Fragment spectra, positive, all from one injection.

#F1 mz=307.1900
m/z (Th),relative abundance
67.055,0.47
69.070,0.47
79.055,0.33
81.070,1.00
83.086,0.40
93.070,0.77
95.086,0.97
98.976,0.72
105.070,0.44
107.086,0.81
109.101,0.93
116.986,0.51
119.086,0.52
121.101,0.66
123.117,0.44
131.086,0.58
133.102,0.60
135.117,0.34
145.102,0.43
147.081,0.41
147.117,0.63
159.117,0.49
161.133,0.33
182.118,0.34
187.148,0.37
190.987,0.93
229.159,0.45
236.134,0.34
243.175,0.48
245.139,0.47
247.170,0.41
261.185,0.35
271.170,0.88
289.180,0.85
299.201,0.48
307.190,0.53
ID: Composition C18H27O4+; not identified further. Confidence 0.99. Observed at 4.1 min.
Peak assignments: 307.190 precursor | 289.180 C18H25O3+ (loss of H2O) | 271.170 C18H23O2+ (loss of 2 H2O) | 261.185 C17H25O2+ (loss of CH2O2) | 247.170 C16H23O2+ (loss of C2H4O2) | 243.175 C17H23O+ (loss of CH2O2 + H2O) | 229.159 C16H21O+ (loss of C2H6O3) | 187.148 C14H19+ | 161.133 C12H17+ | 159.117 C12H15+ | 147.117 C11H15+ | 147.081 C10H11O+ | 145.102 C11H13+ | 135.117 C10H15+ | 133.102 C10H13+ | 131.086 C10H11+ | 123.117 C9H15+ | 121.101 C9H13+ | 119.086 C9H11+ | 109.101 C8H13+ | 107.086 C8H11+ | 105.070 C8H9+ | 95.086 C7H11+ | 93.070 C7H9+ | 83.086 C6H11+ | 81.070 C6H9+ | 79.055 C6H7+ | 69.070 C5H9+ | 67.055 C5H7+

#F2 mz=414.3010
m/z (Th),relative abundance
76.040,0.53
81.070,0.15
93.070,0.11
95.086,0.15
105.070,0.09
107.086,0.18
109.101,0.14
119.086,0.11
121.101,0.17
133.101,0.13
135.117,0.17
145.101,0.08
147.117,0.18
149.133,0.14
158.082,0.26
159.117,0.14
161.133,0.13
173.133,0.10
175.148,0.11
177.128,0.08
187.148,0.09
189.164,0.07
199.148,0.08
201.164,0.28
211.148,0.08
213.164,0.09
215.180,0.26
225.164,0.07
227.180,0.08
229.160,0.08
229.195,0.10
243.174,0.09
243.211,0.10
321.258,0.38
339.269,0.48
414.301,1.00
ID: Glycoursodeoxycholic acid, C26H43NO5, [M+H-2H2O]+, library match (level 2). SMILES CC(CCC(=O)NCC(=O)O)C1CCC2C3C(O)CC4CC(O)CCC4(C)C3CCC12C Could also be glycodeoxycholic acid (CC(CCC(=O)NCC(=O)O)C1CCC2C3CCC4CC(O)CCC4(C)C3CC(O)C12C). Compound class: Lipids and lipid-like molecules / Steroids and steroid derivatives. Observed at 4.1 min.
Peak assignments: 414.301 precursor | 339.269 C24H35O+ (loss of C2H5NO2) | 321.258 C24H33+ (loss of C2H7NO3) | 243.211 C18H27+ | 229.195 C17H25+ | 229.160 C16H21O+ | 227.180 C17H23+ | 225.164 C17H21+ | 215.180 C16H23+ | 213.164 C16H21+ | 211.148 C16H19+ | 201.164 C15H21+ | 199.148 C15H19+ | 189.164 C14H21+ | 187.148 C14H19+ | 177.128 C12H17O+ | 175.148 C13H19+ | 173.133 C13H17+ | 161.133 C12H17+ | 159.117 C12H15+ | 158.082 C7H12NO3+ | 149.133 C11H17+ | 147.117 C11H15+ | 145.101 C11H13+ | 135.117 C10H15+ | 133.101 C10H13+ | 121.101 C9H13+ | 119.086 C9H11+ | 109.101 C8H13+ | 107.086 C8H11+ | 105.070 C8H9+ | 95.086 C7H11+ | 93.070 C7H9+ | 81.070 C6H9+ | 76.040 C2H6NO2+

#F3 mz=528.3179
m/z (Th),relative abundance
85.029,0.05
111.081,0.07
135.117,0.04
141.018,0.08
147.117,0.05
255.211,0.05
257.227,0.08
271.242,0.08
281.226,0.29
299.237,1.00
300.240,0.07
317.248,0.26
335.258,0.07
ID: Likely formula C27H42O9 ([M+NH4]+, ion C27H46NO9+). Class: Steroids and steroid derivatives. Confidence 0.95. Observed at 4.0 min.
Peak assignments: 335.258 C21H35O3+ | 317.248 C21H33O2+ | 299.237 C21H31O+ | 281.226 C21H29+ | 271.242 C20H31+ | 257.227 C19H29+ | 255.211 C19H27+ | 147.117 C11H15+ | 141.018 C6H5O4+ | 135.117 C10H15+ | 111.081 C7H11O+ | 85.029 C4H5O2+

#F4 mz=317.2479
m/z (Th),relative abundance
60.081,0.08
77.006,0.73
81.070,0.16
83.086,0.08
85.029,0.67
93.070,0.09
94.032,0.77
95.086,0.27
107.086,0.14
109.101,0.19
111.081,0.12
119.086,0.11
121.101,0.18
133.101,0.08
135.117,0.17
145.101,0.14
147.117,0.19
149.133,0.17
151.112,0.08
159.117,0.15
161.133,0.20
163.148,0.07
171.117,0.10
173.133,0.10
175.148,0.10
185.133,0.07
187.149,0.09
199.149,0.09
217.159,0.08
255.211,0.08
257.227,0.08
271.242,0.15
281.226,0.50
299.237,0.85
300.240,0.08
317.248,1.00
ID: Composition C21H33O2+; not identified further. Confidence 1.00. Observed at 4.0 min.
Possible structures for C21H32O2 [M+H]+ (probability): 0.20 CC(=O)C1=CCC2C3CCC4CC(O)CCC4(C)C3CCC12C | 0.80 something else
Peak assignments: 317.248 precursor | 299.237 C21H31O+ (loss of H2O) | 281.226 C21H29+ (loss of 2 H2O) | 271.242 C20H31+ (loss of CH2O2) | 257.227 C19H29+ (loss of C2H4O2) | 255.211 C19H27+ (loss of C2H6O2) | 217.159 C15H21O+ | 199.149 C15H19+ | 187.149 C14H19+ | 185.133 C14H17+ | 175.148 C13H19+ | 173.133 C13H17+ | 171.117 C13H15+ | 163.148 C12H19+ | 161.133 C12H17+ | 159.117 C12H15+ | 151.112 C10H15O+ | 149.133 C11H17+ | 147.117 C11H15+ | 145.101 C11H13+ | 135.117 C10H15+ | 133.101 C10H13+ | 121.101 C9H13+ | 119.086 C9H11+ | 111.081 C7H11O+ | 109.101 C8H13+ | 107.086 C8H11+ | 95.086 C7H11+ | 93.070 C7H9+ | 85.029 C4H5O2+ | 83.086 C6H11+ | 81.070 C6H9+

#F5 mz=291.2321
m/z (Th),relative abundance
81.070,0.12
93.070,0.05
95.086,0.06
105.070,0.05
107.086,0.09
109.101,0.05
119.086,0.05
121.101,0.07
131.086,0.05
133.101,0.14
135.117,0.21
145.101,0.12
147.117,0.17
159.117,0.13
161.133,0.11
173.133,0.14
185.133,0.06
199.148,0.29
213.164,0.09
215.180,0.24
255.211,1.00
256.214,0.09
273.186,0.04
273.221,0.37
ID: Composition C19H31O2+; not identified further. Class: Steroids and steroid derivatives. Confidence 1.00. Observed at 3.9 min.
Peak assignments: 273.221 C19H29O+ (loss of H2O) | 255.211 C19H27+ (loss of 2 H2O) | 215.180 C16H23+ (loss of C3H8O2) | 213.164 C16H21+ (loss of C3H10O2) | 173.133 C13H17+ | 161.133 C12H17+ | 159.117 C12H15+ | 147.117 C11H15+ | 145.101 C11H13+ | 135.117 C10H15+ | 133.101 C10H13+ | 131.086 C10H11+ | 121.101 C9H13+ | 119.086 C9H11+ | 109.101 C8H13+ | 107.086 C8H11+ | 105.070 C8H9+ | 95.086 C7H11+ | 93.070 C7H9+ | 81.070 C6H9+

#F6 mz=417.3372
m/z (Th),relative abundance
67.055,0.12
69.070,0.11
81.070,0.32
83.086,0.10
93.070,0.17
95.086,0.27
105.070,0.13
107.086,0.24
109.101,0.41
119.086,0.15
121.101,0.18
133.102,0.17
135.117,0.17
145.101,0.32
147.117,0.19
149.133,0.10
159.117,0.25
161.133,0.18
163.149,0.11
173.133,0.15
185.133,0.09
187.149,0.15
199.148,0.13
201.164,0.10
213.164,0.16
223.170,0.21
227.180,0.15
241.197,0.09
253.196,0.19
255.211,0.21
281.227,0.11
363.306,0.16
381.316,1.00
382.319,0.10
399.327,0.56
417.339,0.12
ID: Composition C27H45O3+; not identified further. Class: Steroids and steroid derivatives. Confidence 1.00. Observed at 4.0 min.
Peak assignments: 417.339 precursor | 399.327 C27H43O2+ (loss of H2O) | 381.316 C27H41O+ (loss of 2 H2O) | 363.306 C27H39+ (loss of 3 H2O) | 255.211 C19H27+ | 227.180 C17H23+ | 223.170 C14H23O2+ | 213.164 C16H21+ | 201.164 C15H21+ | 199.148 C15H19+ | 187.149 C14H19+ | 185.133 C14H17+ | 173.133 C13H17+ | 163.149 C12H19+ | 161.133 C12H17+ | 159.117 C12H15+ | 149.133 C11H17+ | 147.117 C11H15+ | 145.101 C11H13+ | 135.117 C10H15+ | 133.102 C10H13+ | 121.101 C9H13+ | 119.086 C9H11+ | 109.101 C8H13+ | 107.086 C8H11+ | 105.070 C8H9+ | 95.086 C7H11+ | 93.070 C7H9+ | 83.086 C6H11+ | 81.070 C6H9+ | 69.070 C5H9+ | 67.055 C5H7+

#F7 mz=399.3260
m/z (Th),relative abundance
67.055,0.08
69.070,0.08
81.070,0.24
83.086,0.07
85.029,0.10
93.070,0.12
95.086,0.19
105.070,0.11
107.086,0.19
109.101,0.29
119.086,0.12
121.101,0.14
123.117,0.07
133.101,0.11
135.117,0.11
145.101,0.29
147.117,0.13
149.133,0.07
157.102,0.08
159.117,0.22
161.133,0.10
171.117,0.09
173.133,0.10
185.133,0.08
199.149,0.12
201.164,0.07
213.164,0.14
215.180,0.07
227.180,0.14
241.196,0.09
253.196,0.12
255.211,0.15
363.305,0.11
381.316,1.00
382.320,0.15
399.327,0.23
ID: Composition C27H43O2+; not identified further. Class: Steroids and steroid derivatives. Confidence 1.00. Possibly an in-source product of F6. Observed at 4.0 min.
Peak assignments: 399.327 precursor | 381.316 C27H41O+ (loss of H2O) | 363.305 C27H39+ (loss of 2 H2O) | 255.211 C19H27+ | 253.196 C19H25+ | 241.196 C18H25+ | 227.180 C17H23+ | 215.180 C16H23+ | 213.164 C16H21+ | 201.164 C15H21+ | 199.149 C15H19+ | 185.133 C14H17+ | 173.133 C13H17+ | 171.117 C13H15+ | 161.133 C12H17+ | 159.117 C12H15+ | 157.102 C12H13+ | 149.133 C11H17+ | 147.117 C11H15+ | 145.101 C11H13+ | 135.117 C10H15+ | 133.101 C10H13+ | 123.117 C9H15+ | 121.101 C9H13+ | 119.086 C9H11+ | 109.101 C8H13+ | 107.086 C8H11+ | 105.070 C8H9+ | 95.086 C7H11+ | 93.070 C7H9+ | 85.029 C4H5O2+ | 83.086 C6H11+ | 81.070 C6H9+ | 69.070 C5H9+ | 67.055 C5H7+

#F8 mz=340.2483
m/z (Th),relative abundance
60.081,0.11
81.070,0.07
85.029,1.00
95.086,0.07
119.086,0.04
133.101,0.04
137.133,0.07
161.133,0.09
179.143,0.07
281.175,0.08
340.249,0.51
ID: [M+H]+ of CAR 12:2, C19H33NO4 (rule-based lipid annotation). Observed at 4.0 min.
Peak assignments: 340.249 precursor | 281.175 C16H25O4+ (loss of C3H9N) | 179.143 C12H19O+ | 161.133 C12H17+ | 137.133 C10H17+ | 133.101 C10H13+ | 119.086 C9H11+ | 95.086 C7H11+ | 85.029 C4H5O2+ | 81.070 C6H9+ | 60.081 C3H10N+

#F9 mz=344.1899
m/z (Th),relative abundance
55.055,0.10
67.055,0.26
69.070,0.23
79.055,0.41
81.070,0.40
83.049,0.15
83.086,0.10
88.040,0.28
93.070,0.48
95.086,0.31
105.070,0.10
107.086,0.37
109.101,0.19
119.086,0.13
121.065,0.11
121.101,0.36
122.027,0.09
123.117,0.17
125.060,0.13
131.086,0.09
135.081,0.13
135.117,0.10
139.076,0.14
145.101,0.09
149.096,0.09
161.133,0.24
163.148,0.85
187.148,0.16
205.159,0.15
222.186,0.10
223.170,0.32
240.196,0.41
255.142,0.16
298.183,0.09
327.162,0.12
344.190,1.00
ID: Likely formula C17H29NO4S ([M+H]+, ion C17H30NO4S+). Confidence 0.73. Observed at 4.1 min.
Peak assignments: 344.190 precursor | 327.162 C17H27O4S+ (loss of NH3) | 298.183 C16H28NO2S+ (loss of CH2O2) | 255.142 C14H23O2S+ (loss of C3H7NO2) | 240.196 C14H26NO2+ | 223.170 C14H23O2+ | 222.186 C14H24NO+ | 205.159 C14H21O+ | 187.148 C14H19+ | 163.148 C12H19+ | 161.133 C12H17+ | 149.096 C10H13O+ | 145.101 C11H13+ | 139.076 C8H11O2+ | 135.117 C10H15+ | 135.081 C9H11O+ | 131.086 C10H11+ | 125.060 C7H9O2+ | 123.117 C9H15+ | 122.027 C3H8NO2S+ | 121.101 C9H13+ | 121.065 C8H9O+ | 119.086 C9H11+ | 109.101 C8H13+ | 107.086 C8H11+ | 105.070 C8H9+ | 95.086 C7H11+ | 93.070 C7H9+ | 88.040 C3H6NO2+ | 83.086 C6H11+ | 83.049 C5H7O+ | 81.070 C6H9+ | 79.055 C6H7+ | 69.070 C5H9+ | 67.055 C5H7+ | 55.055 C4H7+

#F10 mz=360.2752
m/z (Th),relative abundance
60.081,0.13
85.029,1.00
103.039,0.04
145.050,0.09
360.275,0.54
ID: acylcarnitine; CAR 12:0;O; C19H37NO5; [M+H]+. Observed at 4.0 min.
Peak assignments: 360.275 precursor | 145.050 C6H9O4+ | 103.039 C4H7O3+ | 85.029 C4H5O2+ | 60.081 C3H10N+

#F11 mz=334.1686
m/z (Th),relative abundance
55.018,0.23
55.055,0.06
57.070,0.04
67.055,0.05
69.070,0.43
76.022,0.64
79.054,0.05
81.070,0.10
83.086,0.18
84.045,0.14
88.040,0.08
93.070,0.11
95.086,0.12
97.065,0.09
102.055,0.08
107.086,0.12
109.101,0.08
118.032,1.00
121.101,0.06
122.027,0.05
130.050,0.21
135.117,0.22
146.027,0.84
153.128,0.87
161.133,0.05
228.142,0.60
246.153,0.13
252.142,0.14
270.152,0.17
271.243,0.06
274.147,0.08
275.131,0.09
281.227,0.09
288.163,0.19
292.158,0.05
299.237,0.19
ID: Likely formula C15H27NO5S ([M+H]+, ion C15H28NO5S+). Class: Carboxylic acids and derivatives. Confidence 0.99. Observed at 4.1 min.
Possible structures for C15H27NO5S [M+H]+ (probability): 0.11 CCCCCCCC(CC(=O)O)SCC(NC(C)=O)C(=O)O (in silico) | 0.04 CCCCCCCC(O)CC(=O)SCC(NC(C)=O)C(=O)O (in silico) | 0.85 something else
Peak assignments: 292.158 C13H26NO4S+ (loss of C2H2O) | 288.163 C14H26NO3S+ (loss of CH2O2) | 275.131 C13H23O4S+ (loss of C2H5NO) | 274.147 C13H24NO3S+ (loss of C2H4O2) | 270.152 C14H24NO2S+ (loss of CH2O2 + H2O) | 252.142 C14H22NOS+ (loss of CH6O4) | 246.153 C12H24NO2S+ (loss of C3H4O3) | 228.142 C12H22NOS+ | 161.133 C12H17+ | 153.128 C10H17O+ | 146.027 C5H8NO2S+ | 135.117 C10H15+ | 130.050 C5H8NO3+ | 122.027 C3H8NO2S+ | 121.101 C9H13+ | 118.032 C4H8NOS+ | 109.101 C8H13+ | 107.086 C8H11+ | 102.055 C4H8NO2+ | 97.065 C6H9O+ | 95.086 C7H11+ | 93.070 C7H9+ | 88.040 C3H6NO2+ | 84.045 C4H6NO+ | 83.086 C6H11+ | 81.070 C6H9+ | 79.054 C6H7+ | 76.022 C2H6NS+ | 69.070 C5H9+ | 67.055 C5H7+ | 57.070 C4H9+ | 55.055 C4H7+ | 55.018 C3H3O+

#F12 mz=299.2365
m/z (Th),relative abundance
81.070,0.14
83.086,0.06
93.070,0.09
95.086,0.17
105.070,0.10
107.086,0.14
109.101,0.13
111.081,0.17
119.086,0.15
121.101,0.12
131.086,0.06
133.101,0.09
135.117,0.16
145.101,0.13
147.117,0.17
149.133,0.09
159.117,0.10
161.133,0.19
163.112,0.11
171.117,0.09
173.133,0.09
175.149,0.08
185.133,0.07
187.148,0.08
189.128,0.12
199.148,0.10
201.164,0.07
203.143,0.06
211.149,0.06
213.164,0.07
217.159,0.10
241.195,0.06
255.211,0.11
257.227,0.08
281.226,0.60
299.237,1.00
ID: Composition C21H31O+; not identified further. Class: Steroids and steroid derivatives. Confidence 1.00. Observed at 4.0 min.
Peak assignments: 299.237 precursor | 281.226 C21H29+ (loss of H2O) | 257.227 C19H29+ (loss of C2H2O) | 255.211 C19H27+ (loss of C2H4O) | 241.195 C18H25+ (loss of C3H6O) | 217.159 C15H21O+ (loss of C6H10) | 213.164 C16H21+ (loss of C5H10O) | 211.149 C16H19+ (loss of C5H12O) | 203.143 C14H19O+ (loss of C7H12) | 201.164 C15H21+ (loss of C6H10O) | 199.148 C15H19+ | 189.128 C13H17O+ | 187.148 C14H19+ | 185.133 C14H17+ | 175.149 C13H19+ | 173.133 C13H17+ | 171.117 C13H15+ | 163.112 C11H15O+ | 161.133 C12H17+ | 159.117 C12H15+ | 149.133 C11H17+ | 147.117 C11H15+ | 145.101 C11H13+ | 135.117 C10H15+ | 133.101 C10H13+ | 131.086 C10H11+ | 121.101 C9H13+ | 119.086 C9H11+ | 111.081 C7H11O+ | 109.101 C8H13+ | 107.086 C8H11+ | 105.070 C8H9+ | 95.086 C7H11+ | 93.070 C7H9+ | 83.086 C6H11+ | 81.070 C6H9+

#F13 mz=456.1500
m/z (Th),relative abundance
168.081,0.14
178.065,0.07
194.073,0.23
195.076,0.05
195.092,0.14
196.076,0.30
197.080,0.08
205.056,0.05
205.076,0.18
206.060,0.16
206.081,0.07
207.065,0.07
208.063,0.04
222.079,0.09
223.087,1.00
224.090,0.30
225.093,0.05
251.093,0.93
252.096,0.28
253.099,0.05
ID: Unknown. Observed at 3.9 min.

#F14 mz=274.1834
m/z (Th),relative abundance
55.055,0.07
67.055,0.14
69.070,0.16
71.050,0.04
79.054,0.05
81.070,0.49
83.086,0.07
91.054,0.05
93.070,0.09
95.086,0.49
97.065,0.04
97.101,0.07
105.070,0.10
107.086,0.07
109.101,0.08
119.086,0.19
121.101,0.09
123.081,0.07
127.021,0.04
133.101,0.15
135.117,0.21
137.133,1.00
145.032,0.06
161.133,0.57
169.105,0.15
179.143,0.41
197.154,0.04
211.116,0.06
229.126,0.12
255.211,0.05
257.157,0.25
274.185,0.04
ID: Composition C14H28NO2S+; not identified further. Confidence 0.96. Observed at 4.1 min.
Peak assignments: 274.185 precursor | 257.157 C14H25O2S+ (loss of NH3) | 229.126 C12H21O2S+ (loss of C2H7N) | 211.116 C12H19OS+ (loss of C2H9NO) | 197.154 C12H21O2+ (loss of C2H7NS) | 179.143 C12H19O+ (loss of C2H9NOS) | 169.105 C10H17S+ | 161.133 C12H17+ | 145.032 C6H9O2S+ | 137.133 C10H17+ | 135.117 C10H15+ | 133.101 C10H13+ | 127.021 C6H7OS+ | 123.081 C8H11O+ | 121.101 C9H13+ | 119.086 C9H11+ | 109.101 C8H13+ | 107.086 C8H11+ | 105.070 C8H9+ | 97.101 C7H13+ | 97.065 C6H9O+ | 95.086 C7H11+ | 93.070 C7H9+ | 91.054 C7H7+ | 83.086 C6H11+ | 81.070 C6H9+ | 79.054 C6H7+ | 71.050 C4H7O+ | 69.070 C5H9+ | 67.055 C5H7+ | 55.055 C4H7+

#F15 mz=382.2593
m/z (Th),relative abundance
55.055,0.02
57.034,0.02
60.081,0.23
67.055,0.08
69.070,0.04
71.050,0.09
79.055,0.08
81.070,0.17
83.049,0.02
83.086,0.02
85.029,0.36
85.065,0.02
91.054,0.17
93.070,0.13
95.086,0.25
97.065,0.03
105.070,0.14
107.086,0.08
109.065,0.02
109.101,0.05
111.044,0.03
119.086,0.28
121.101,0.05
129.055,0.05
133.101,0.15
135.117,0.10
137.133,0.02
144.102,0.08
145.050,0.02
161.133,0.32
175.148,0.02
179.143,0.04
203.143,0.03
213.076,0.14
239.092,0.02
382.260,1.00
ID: Level 3: CAR 14:3;O | C21H35NO5 | [M+H]+. Observed at 3.9 min.
Peak assignments: 382.260 precursor | 239.092 C12H15O5+ | 213.076 C10H13O5+ | 203.143 C14H19O+ | 179.143 C12H19O+ | 175.148 C13H19+ | 161.133 C12H17+ | 145.050 C6H9O4+ | 144.102 C7H14NO2+ | 137.133 C10H17+ | 135.117 C10H15+ | 133.101 C10H13+ | 129.055 C6H9O3+ | 121.101 C9H13+ | 119.086 C9H11+ | 111.044 C6H7O2+ | 109.101 C8H13+ | 109.065 C7H9O+ | 107.086 C8H11+ | 105.070 C8H9+ | 97.065 C6H9O+ | 95.086 C7H11+ | 93.070 C7H9+ | 91.054 C7H7+ | 85.065 C5H9O+ | 85.029 C4H5O2+ | 83.086 C6H11+ | 83.049 C5H7O+ | 81.070 C6H9+ | 79.055 C6H7+ | 71.050 C4H7O+ | 69.070 C5H9+ | 67.055 C5H7+ | 60.081 C3H10N+ | 57.034 C3H5O+ | 55.055 C4H7+

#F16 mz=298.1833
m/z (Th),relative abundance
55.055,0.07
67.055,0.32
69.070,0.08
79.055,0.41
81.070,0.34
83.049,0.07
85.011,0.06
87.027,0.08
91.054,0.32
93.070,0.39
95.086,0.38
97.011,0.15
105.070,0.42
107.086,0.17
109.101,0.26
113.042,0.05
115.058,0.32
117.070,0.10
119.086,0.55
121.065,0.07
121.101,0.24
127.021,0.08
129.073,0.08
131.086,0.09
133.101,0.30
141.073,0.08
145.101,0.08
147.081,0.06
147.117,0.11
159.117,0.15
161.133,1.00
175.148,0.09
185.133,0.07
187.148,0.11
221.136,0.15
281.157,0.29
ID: Precursor ion composition C16H28NO2S+; no structure assigned. Observed at 4.0 min.
Peak assignments: 281.157 C16H25O2S+ (loss of NH3) | 187.148 C14H19+ | 185.133 C14H17+ | 175.148 C13H19+ | 161.133 C12H17+ | 159.117 C12H15+ | 147.117 C11H15+ | 147.081 C10H11O+ | 145.101 C11H13+ | 141.073 C8H13S+ | 133.101 C10H13+ | 131.086 C10H11+ | 129.073 C7H13S+ | 127.021 C6H7OS+ | 121.101 C9H13+ | 121.065 C8H9O+ | 119.086 C9H11+ | 117.070 C9H9+ | 115.058 C6H11S+ | 113.042 C6H9S+ | 109.101 C8H13+ | 107.086 C8H11+ | 105.070 C8H9+ | 97.011 C5H5S+ | 95.086 C7H11+ | 93.070 C7H9+ | 91.054 C7H7+ | 87.027 C4H7S+ | 85.011 C4H5S+ | 83.049 C5H7O+ | 81.070 C6H9+ | 79.055 C6H7+ | 69.070 C5H9+ | 67.055 C5H7+ | 55.055 C4H7+

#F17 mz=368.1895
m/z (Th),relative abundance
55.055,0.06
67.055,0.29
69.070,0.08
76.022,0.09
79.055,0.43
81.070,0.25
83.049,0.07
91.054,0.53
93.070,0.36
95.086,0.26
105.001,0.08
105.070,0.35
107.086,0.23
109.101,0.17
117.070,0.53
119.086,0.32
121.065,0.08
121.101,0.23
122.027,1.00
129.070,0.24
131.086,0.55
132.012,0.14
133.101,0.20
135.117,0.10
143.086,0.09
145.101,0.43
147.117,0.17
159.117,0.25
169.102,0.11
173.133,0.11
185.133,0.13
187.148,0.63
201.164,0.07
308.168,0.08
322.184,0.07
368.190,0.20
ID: Likely formula C19H29NO4S ([M+H]+, ion C19H30NO4S+). Confidence 0.81. Observed at 4.0 min.
Peak assignments: 368.190 precursor | 322.184 C18H28NO2S+ (loss of CH2O2) | 308.168 C17H26NO2S+ (loss of C2H4O2) | 201.164 C15H21+ | 187.148 C14H19+ | 185.133 C14H17+ | 173.133 C13H17+ | 169.102 C13H13+ | 159.117 C12H15+ | 147.117 C11H15+ | 145.101 C11H13+ | 143.086 C11H11+ | 135.117 C10H15+ | 133.101 C10H13+ | 132.012 C4H6NO2S+ | 131.086 C10H11+ | 129.070 C10H9+ | 122.027 C3H8NO2S+ | 121.101 C9H13+ | 121.065 C8H9O+ | 119.086 C9H11+ | 117.070 C9H9+ | 109.101 C8H13+ | 107.086 C8H11+ | 105.070 C8H9+ | 105.001 C3H5O2S+ | 95.086 C7H11+ | 93.070 C7H9+ | 91.054 C7H7+ | 83.049 C5H7O+ | 81.070 C6H9+ | 79.055 C6H7+ | 76.022 C2H6NS+ | 69.070 C5H9+ | 67.055 C5H7+ | 55.055 C4H7+

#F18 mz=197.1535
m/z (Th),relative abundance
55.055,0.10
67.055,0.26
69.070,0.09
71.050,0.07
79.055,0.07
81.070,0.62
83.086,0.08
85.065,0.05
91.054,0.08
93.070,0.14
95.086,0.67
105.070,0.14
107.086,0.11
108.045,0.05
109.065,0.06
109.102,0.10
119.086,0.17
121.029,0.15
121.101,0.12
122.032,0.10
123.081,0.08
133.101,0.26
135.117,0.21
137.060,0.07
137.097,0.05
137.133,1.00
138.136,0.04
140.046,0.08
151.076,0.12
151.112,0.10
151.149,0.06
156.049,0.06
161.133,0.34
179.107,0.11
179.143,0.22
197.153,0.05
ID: Composition C12H21O2+; not identified further. Confidence 1.00. Observed at 4.0 min.
Peak assignments: 197.153 precursor | 179.143 C12H19O+ (loss of H2O) | 161.133 C12H17+ (loss of 2 H2O) | 151.149 C11H19+ (loss of CH2O2) | 151.112 C10H15O+ (loss of C2H6O) | 137.133 C10H17+ (loss of C2H4O2) | 137.097 C9H13O+ (loss of C3H8O) | 135.117 C10H15+ (loss of C2H6O2) | 133.101 C10H13+ (loss of C2H8O2) | 123.081 C8H11O+ (loss of C4H10O) | 121.101 C9H13+ (loss of C3H8O2) | 119.086 C9H11+ (loss of C3H10O2) | 109.102 C8H13+ (loss of C4H8O2) | 109.065 C7H9O+ (loss of C5H12O) | 107.086 C8H11+ (loss of C4H10O2) | 105.070 C8H9+ (loss of C4H12O2) | 95.086 C7H11+ | 93.070 C7H9+ | 91.054 C7H7+ | 85.065 C5H9O+ | 83.086 C6H11+ | 81.070 C6H9+ | 79.055 C6H7+ | 71.050 C4H7O+ | 69.070 C5H9+ | 67.055 C5H7+ | 55.055 C4H7+

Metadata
Species: Homo sapiens
Instrument: Q Exactive
Study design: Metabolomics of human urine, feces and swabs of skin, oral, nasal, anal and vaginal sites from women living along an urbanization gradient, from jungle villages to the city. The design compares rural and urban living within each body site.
Material: urine
Method: C18 positive ESI, Q Exactive
Clinical group: healthy
Extract: methanol
Project: Amerindians UrbanizationGradient
Accession: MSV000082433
